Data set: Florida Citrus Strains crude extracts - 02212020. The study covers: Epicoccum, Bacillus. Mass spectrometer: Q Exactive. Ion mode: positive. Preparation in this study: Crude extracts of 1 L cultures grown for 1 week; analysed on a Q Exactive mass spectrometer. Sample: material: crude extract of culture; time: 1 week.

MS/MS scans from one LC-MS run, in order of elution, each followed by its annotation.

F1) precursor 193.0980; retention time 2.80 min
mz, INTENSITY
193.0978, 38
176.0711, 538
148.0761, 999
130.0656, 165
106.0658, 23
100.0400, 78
C10H13N2O2+; most likely C10H12N2O2 as [M+H]+. No structure assigned.
Annotated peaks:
193.0978 C10H13N2O2+ (precursor)
176.0711 C10H10NO2+ (loss of NH3)
148.0761 C9H10NO+ (loss of CH3NO)
130.0656 C9H8N+ (loss of CH5NO2)
100.0400 C4H6NO2+ (loss of C6H7N)

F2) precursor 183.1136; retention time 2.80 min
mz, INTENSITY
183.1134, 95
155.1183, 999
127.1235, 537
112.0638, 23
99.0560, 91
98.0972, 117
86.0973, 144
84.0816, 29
C9H15N2O2+; most likely C9H14N2O2 as [M+H]+. No structure assigned.
Possible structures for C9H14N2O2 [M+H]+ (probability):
Cyclo(dehydroala-Leu), C=C1NC(=O)C(CC(C)C)NC1=O (25%)
Brevibactin B, CC=C1NC(=O)C(C(C)C)NC1=O (4%)
something else (71%)
Annotated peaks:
183.1134 C9H15N2O2+ (precursor)
155.1183 C8H15N2O+ (loss of CO)
127.1235 C7H15N2+ (loss of C2O2)
99.0560 C4H7N2O+ (loss of C5H8O)
98.0972 C6H12N+ (loss of C3H3NO2)
86.0973 C5H12N+ (loss of C4H3NO2)

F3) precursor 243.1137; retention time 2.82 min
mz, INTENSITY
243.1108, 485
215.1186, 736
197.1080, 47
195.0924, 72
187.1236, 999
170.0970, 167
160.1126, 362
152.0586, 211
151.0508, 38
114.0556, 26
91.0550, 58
The ion is C14H15N2O2+.
Annotated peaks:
215.1186 C13H15N2O+ (loss of CO)
197.1080 C13H13N2+ (loss of CH2O2)
195.0924 C13H11N2+ (loss of CH4O2)
187.1236 C12H15N2+ (loss of C2O2)
170.0970 C12H12N+ (loss of C2H3NO2)
160.1126 C11H14N+ (loss of C3HNO2)
152.0586 C7H8N2O2+•
91.0550 C7H7+

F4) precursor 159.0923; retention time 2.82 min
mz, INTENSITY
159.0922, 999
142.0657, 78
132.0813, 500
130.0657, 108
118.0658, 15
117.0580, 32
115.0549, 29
The ion is C10H11N2+.
Annotated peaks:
159.0922 C10H11N2+ (precursor)
142.0657 C10H8N+ (loss of NH3)
132.0813 C9H10N+ (loss of HCN)
130.0657 C9H8N+ (loss of CH3N)
115.0549 C9H7+ (loss of CH4N2)

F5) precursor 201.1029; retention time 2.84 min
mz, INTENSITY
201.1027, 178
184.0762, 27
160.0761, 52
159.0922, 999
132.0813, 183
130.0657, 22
The ion is C12H13N2O+.
Annotated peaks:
201.1027 C12H13N2O+ (precursor)
160.0761 C10H10NO+ (loss of C2H3N)
159.0922 C10H11N2+ (loss of C2H2O)
132.0813 C9H10N+ (loss of C3H3NO)

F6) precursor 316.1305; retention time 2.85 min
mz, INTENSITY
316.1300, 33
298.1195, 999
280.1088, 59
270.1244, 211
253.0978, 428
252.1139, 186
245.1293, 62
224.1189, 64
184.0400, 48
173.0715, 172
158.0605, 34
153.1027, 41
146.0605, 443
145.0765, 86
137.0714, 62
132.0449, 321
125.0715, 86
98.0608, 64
C16H18N3O4+; most likely C16H17N3O4 as [M+H]+. No structure assigned.
Possible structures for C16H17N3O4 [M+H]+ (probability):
Asperochramide D, O=C1NC(CC2(O)C(=O)Nc3ccccc32)C(=O)N2CCCC12 (34%)
O=C1C2CC3(O)c4cccc(O)c4NC3N2C(=O)C2CCCN12 (in silico) (3%)
something else (63%)
Annotated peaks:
316.1300 C16H18N3O4+ (precursor)
298.1195 C16H16N3O3+ (loss of H2O)
280.1088 C16H14N3O2+ (loss of 2 H2O)
270.1244 C15H16N3O2+ (loss of CH2O2)
253.0978 C15H13N2O2+ (loss of CH5NO2)
252.1139 C15H14N3O+ (loss of CH2O2 + H2O)
245.1293 C14H17N2O2+ (loss of C2HNO2)
224.1189 C14H14N3+ (loss of C2H4O4)
184.0400 C11H6NO2+
173.0715 C10H9N2O+
153.1027 C8H13N2O+
146.0605 C9H8NO+
145.0765 C9H9N2+
137.0714 C7H9N2O+
132.0449 C8H6NO+
125.0715 C6H9N2O+
98.0608 C5H8NO+

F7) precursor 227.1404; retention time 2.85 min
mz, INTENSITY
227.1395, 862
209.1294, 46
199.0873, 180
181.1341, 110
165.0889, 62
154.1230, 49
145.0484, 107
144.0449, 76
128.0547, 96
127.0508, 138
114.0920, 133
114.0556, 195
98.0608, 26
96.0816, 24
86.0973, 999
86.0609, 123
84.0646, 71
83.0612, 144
C11H19N2O3+; most likely C11H18N2O3 as [M+H]+. No structure assigned.
Possible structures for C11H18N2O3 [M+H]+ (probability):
CC(C)CC1NC(=O)C2C(O)CCN2C1=O (10%)
CC(C)CC1N=C(O)C2CCC(O)N2C1=O (9%)
cyclo(L-Leu-L-4-Hyp), CC(C)CC1NC(=O)C2CC(O)CN2C1=O (4%)
something else (77%)
Annotated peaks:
227.1395 C11H19N2O3+ (precursor)
209.1294 C11H17N2O2+ (loss of H2O)
181.1341 C10H17N2O+ (loss of CH2O2)
154.1230 C9H16NO+ (loss of C2H3NO2)
127.0508 C5H7N2O2+
114.0920 C6H12NO+
114.0556 C5H8NO2+
86.0973 C5H12N+
86.0609 C4H8NO+
83.0612 C4H7N2+

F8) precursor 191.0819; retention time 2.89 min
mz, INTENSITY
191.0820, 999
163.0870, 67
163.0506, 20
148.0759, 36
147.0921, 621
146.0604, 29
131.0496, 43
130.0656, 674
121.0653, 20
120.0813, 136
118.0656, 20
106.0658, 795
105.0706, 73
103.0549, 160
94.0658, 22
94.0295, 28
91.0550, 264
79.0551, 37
Tentative composition C10H11N2O2+.
Annotated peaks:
191.0820 C10H11N2O2+ (precursor)
163.0870 C9H11N2O+ (loss of CO)
148.0759 C9H10NO+ (loss of HNCO)
147.0921 C9H11N2+ (loss of CO2)
131.0496 C9H7O+ (loss of CH4N2O)
130.0656 C9H8N+ (loss of CH3NO2)
120.0813 C8H10N+ (loss of C2HNO2)
106.0658 C7H8N+ (loss of C3H3NO2)
105.0706 C8H9+ (loss of C2H2N2O2)
103.0549 C8H7+ (loss of C2H4N2O2)
91.0550 C7H7+
79.0551 C6H7+

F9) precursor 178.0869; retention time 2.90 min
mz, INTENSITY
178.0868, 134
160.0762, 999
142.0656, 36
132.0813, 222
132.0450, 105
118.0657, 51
C10H12NO2+; most likely C10H11NO2 as [M+H]+. No structure assigned.
Possible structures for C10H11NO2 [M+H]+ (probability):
3-(2-hydroxyethyl)-1,3-dihydroindol-2-one, O=C1Nc2ccccc2C1CCO (9%)
3-hydroxy-1,3,4,5-tetrahydro-1-benzazepin-2-one, O=C1Nc2ccccc2CCC1O (8%)
3a-Hydroxyfuroindoline, OC12CCOC1Nc1ccccc12 (4%)
CC1c2ccccc2NC(=O)C1O (in silico) (3%)
something else (76%)
Annotated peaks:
178.0868 C10H12NO2+ (precursor)
160.0762 C10H10NO+ (loss of H2O)
132.0813 C9H10N+ (loss of CH2O2)
132.0450 C8H6NO+ (loss of C2H6O)
118.0657 C8H8N+ (loss of C2H4O2)

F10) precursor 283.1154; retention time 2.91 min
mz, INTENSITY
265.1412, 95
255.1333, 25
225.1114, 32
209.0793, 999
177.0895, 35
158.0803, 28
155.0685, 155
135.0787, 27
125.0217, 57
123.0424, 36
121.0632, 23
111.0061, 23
C12H20NaO6+; most likely C12H20O6 as [M+Na]+. No structure assigned.
Possible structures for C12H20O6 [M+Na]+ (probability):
1,2,3-tripropanoylglycerol, CCC(=O)OCC(COC(=O)CC)OC(=O)CC (24%)
something else (76%)
Annotated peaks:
209.0793 C9H14NaO4+ (loss of C3H6O2)
155.0685 C6H12NaO3+
125.0217 C4H6NaO3+

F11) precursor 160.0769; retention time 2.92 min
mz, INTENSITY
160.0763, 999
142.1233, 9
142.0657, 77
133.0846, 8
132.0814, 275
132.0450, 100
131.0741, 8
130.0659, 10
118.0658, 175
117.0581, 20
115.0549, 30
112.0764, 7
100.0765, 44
The ion is C10H10NO+. Co-elutes with F9, which gives this ion as a fragment: possibly formed in the source.
Annotated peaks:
160.0763 C10H10NO+ (precursor)
142.0657 C10H8N+ (loss of H2O)
132.0814 C9H10N+ (loss of CO)
132.0450 C8H6NO+ (loss of C2H4)
118.0658 C8H8N+ (loss of C2H2O)
115.0549 C9H7+ (loss of CH3NO)

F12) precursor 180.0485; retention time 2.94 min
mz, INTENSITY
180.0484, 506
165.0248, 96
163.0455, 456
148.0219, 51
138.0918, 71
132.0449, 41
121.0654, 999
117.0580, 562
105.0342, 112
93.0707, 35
C9H10NOS+; most likely C9H9NOS as [M+H]+. No structure assigned. Class: Indoles and derivatives.
Possible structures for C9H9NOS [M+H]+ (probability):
3-methylsulfinyl-1H-indole, CS(=O)c1c[nH]c2ccccc12 (21%)
something else (79%)
Annotated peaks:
180.0484 C9H10NOS+ (precursor)
163.0455 C9H9NS+•
148.0219 C8H6NS+ (loss of CH4O)
132.0449 C8H6NO+ (loss of CH4S)
121.0654 C8H9O+ (loss of CHNS)
117.0580 C8H7N+•
105.0342 C7H5O+ (loss of C2H5NS)

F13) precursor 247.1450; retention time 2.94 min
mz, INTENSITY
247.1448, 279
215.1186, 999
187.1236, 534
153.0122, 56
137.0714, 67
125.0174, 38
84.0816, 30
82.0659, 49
The ion is C14H19N2O2+. Class: Benzene and substituted derivatives.
Annotated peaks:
247.1448 C14H19N2O2+ (precursor)
215.1186 C13H15N2O+ (loss of CH4O)
187.1236 C12H15N2+ (loss of C2H4O2)
137.0714 C7H9N2O+
82.0659 C5H8N+

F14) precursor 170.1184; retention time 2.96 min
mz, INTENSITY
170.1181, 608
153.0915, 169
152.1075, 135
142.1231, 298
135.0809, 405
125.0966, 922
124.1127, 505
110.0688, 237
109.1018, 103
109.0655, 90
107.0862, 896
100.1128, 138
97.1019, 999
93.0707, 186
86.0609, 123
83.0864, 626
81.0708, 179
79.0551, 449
The ion is C9H16NO2+.
Annotated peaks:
170.1181 C9H16NO2+ (precursor)
153.0915 C9H13O2+ (loss of NH3)
152.1075 C9H14NO+ (loss of H2O)
142.1231 C8H16NO+ (loss of CO)
135.0809 C9H11O+ (loss of H2O + NH3)
125.0966 C8H13O+ (loss of CH3NO)
124.1127 C8H14N+ (loss of CH2O2)
109.1018 C8H13+ (loss of CH3NO2)
109.0655 C7H9O+ (loss of C2H7NO)
107.0862 C8H11+ (loss of CH5NO2)
100.1128 C6H14N+ (loss of C3H2O2)
97.1019 C7H13+ (loss of C2H3NO2)
93.0707 C7H9+ (loss of C2H7NO2)
86.0609 C4H8NO+ (loss of C5H8O)
83.0864 C6H11+ (loss of C3H5NO2)
81.0708 C6H9+ (loss of C3H7NO2)
79.0551 C6H7+ (loss of C3H9NO2)

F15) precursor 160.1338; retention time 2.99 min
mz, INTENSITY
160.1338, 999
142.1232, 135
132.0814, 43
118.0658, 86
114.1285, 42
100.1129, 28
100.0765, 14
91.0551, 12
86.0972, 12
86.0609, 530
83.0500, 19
The ion is C8H18NO2+.
Annotated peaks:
160.1338 C8H18NO2+ (precursor)
142.1232 C8H16NO+ (loss of H2O)
114.1285 C7H16N+ (loss of CH2O2)
100.1129 C6H14N+ (loss of C2H4O2)
86.0609 C4H8NO+ (loss of C4H10O)

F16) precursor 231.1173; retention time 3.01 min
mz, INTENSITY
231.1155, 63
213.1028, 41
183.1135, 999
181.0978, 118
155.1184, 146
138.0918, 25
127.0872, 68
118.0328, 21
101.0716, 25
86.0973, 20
The ion is C10H19N2O2S+. Class: Carboximidic acids and derivatives.
Annotated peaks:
231.1155 C10H19N2O2S+ (precursor)
183.1135 C9H15N2O2+ (loss of CH4S)
181.0978 C9H13N2O2+ (loss of CH6S)
155.1184 C8H15N2O+ (loss of C2H4OS)
127.0872 C6H11N2O+

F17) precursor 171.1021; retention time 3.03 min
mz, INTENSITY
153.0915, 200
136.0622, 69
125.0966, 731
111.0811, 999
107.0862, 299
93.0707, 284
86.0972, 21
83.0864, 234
The ion is C9H15O3+. May be an in-source fragment.
Annotated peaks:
153.0915 C9H13O2+ (loss of H2O)
125.0966 C8H13O+ (loss of CH2O2)
111.0811 C7H11O+ (loss of C2H4O2)
107.0862 C8H11+ (loss of CH2O2 + H2O)
93.0707 C7H9+ (loss of C2H6O3)
83.0864 C6H11+ (loss of C3H4O3)

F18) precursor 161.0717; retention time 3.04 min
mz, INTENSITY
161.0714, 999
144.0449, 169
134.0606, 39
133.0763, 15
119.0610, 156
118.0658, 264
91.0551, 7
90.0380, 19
C9H9N2O+; most likely C9H8N2O as [M+H]+. No structure assigned. Class: Indoles and derivatives.
Possible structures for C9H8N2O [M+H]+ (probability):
1H-indole-3-carboxamide, NC(=O)c1c[nH]c2ccccc12 (19%)
something else (81%)
Annotated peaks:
161.0714 C9H9N2O+ (precursor)
144.0449 C9H6NO+ (loss of NH3)
134.0606 C8H8NO+ (loss of HCN)
133.0763 C8H9N2+ (loss of CO)
119.0610 C7H7N2+ (loss of C2H2O)
118.0658 C8H8N+ (loss of HNCO)

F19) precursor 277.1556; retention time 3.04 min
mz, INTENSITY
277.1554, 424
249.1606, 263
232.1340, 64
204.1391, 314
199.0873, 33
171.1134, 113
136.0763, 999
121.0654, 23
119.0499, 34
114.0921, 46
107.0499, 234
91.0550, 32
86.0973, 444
Putatively Cyclo(Tyr-Leu) (C15H20N2O3, [M+H]+): CC(C)CC1NC(=O)C(Cc2ccc(O)cc2)NC1=O Regioisomers cannot be ruled out by MS2.
Annotated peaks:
277.1554 C15H21N2O3+ (precursor)
249.1606 C14H21N2O2+ (loss of CO)
232.1340 C14H18NO2+ (loss of CH3NO)
204.1391 C13H18NO+ (loss of C2H3NO2)
171.1134 C8H15N2O2+
136.0763 C8H10NO+
121.0654 C8H9O+
119.0499 C8H7O+
114.0921 C6H12NO+
107.0499 C7H7O+
91.0550 C7H7+
86.0973 C5H12N+

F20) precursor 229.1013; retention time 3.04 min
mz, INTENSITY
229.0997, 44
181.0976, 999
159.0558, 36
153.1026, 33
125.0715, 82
C10H17N2O2S+; most likely C10H16N2O2S as [M+H]+. No structure assigned.
Possible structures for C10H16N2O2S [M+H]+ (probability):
cyclo(methionylpropyl), CSCCC1NC(=O)C2CCCN2C1=O (35%)
something else (65%)
Annotated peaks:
229.0997 C10H17N2O2S+ (precursor)
181.0976 C9H13N2O2+ (loss of CH4S)
125.0715 C6H9N2O+
